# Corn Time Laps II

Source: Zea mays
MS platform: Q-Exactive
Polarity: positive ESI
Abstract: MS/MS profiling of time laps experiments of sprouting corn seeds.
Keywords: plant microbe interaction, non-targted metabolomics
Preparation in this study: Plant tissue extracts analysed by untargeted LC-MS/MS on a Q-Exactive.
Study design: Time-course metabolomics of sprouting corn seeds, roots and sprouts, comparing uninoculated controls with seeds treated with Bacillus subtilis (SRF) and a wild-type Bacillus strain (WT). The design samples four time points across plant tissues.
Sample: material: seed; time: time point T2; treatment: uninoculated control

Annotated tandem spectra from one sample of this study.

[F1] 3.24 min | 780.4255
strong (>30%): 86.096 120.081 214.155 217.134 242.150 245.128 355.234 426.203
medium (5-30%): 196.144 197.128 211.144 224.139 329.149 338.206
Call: Main product ions: 245.128 C14H17N2O2+, 217.134 C13H17N2O+, 120.081 C8H10N+. Ion C40H58N7O9+, likely [M+H]+ of C40H57N7O9; structure open.

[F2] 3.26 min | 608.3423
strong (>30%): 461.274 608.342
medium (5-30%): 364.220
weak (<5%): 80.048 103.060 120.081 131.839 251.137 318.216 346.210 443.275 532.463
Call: Ion C31H47N5NaO6+, likely [M+Na]+ of C31H47N5O6; structure open. Likely class: Polypeptides. This ion alone may not settle the call.

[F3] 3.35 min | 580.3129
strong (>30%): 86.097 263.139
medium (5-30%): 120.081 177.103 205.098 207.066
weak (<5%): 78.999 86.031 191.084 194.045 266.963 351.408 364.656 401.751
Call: Fragment formulas: 263.139 C14H19N2O3+, 205.098 C11H13N2O2+, 177.103 C10H13N2O+, 86.097 C5H12N+. Ion C31H42N5O6+, likely [M+H]+ of C31H41N5O6; structure open.
Ranked candidates for C31H41N5O6 [M+H]+: CCC(C)C(NC(=O)C(Cc1ccccc1)NC(=O)CN)C(=O)N1CCCC1C(=O)NC(Cc1ccccc1)C(=O)O (in silico) (10%); CC(C)CC(NC(=O)C(Cc1ccccc1)NC(=O)CN)C(=O)N1CCCC1C(=O)NC(Cc1ccccc1)C(=O)O (in silico) (8%); other (82%)

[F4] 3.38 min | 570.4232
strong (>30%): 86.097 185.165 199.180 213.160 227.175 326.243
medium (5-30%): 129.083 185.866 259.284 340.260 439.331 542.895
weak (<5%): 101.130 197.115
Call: Fragment formulas: 213.160 C11H21N2O2+, 86.097 C5H12N+. Ion C29H56N5O6+, likely [M+H]+ of C29H55N5O6; structure open. Likely class: Carboxylic acids and derivatives.

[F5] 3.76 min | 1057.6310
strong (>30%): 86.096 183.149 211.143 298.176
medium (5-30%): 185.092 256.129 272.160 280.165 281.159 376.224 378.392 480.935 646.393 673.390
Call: Not annotated.

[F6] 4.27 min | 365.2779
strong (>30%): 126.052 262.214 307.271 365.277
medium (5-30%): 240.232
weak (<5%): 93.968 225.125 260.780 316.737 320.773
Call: [M+Na]+ of C19H38N2O3: Lauramidopropyl betaine, CCCCCCCCCCCC(=O)NCCC[N+](C)(C)CC(=O)[O-], or an isomer much like it.
Ranked candidates for C19H38N2O3 [M+Na]+: Lauramidopropyl betaine, CCCCCCCCCCCC(=O)NCCC[N+](C)(C)CC(=O)[O-] (94%); other (6%)

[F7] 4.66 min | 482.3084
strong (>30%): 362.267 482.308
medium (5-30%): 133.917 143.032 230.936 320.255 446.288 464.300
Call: The ion is C24H45NNaO7+. This ion alone may not settle the call.

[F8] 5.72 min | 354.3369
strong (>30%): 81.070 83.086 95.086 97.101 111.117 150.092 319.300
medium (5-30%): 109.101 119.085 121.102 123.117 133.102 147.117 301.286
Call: Peaks explained: 83.086 C6H11+, 81.070 C6H9+. The ion is C22H44NO2+.
Ranked candidates for C22H43NO2 [M+H]+: N-hydroxydocos-13-enamide, CCCCCCCCC=CCCCCCCCCCCCC(=O)NO (6%); other (94%)
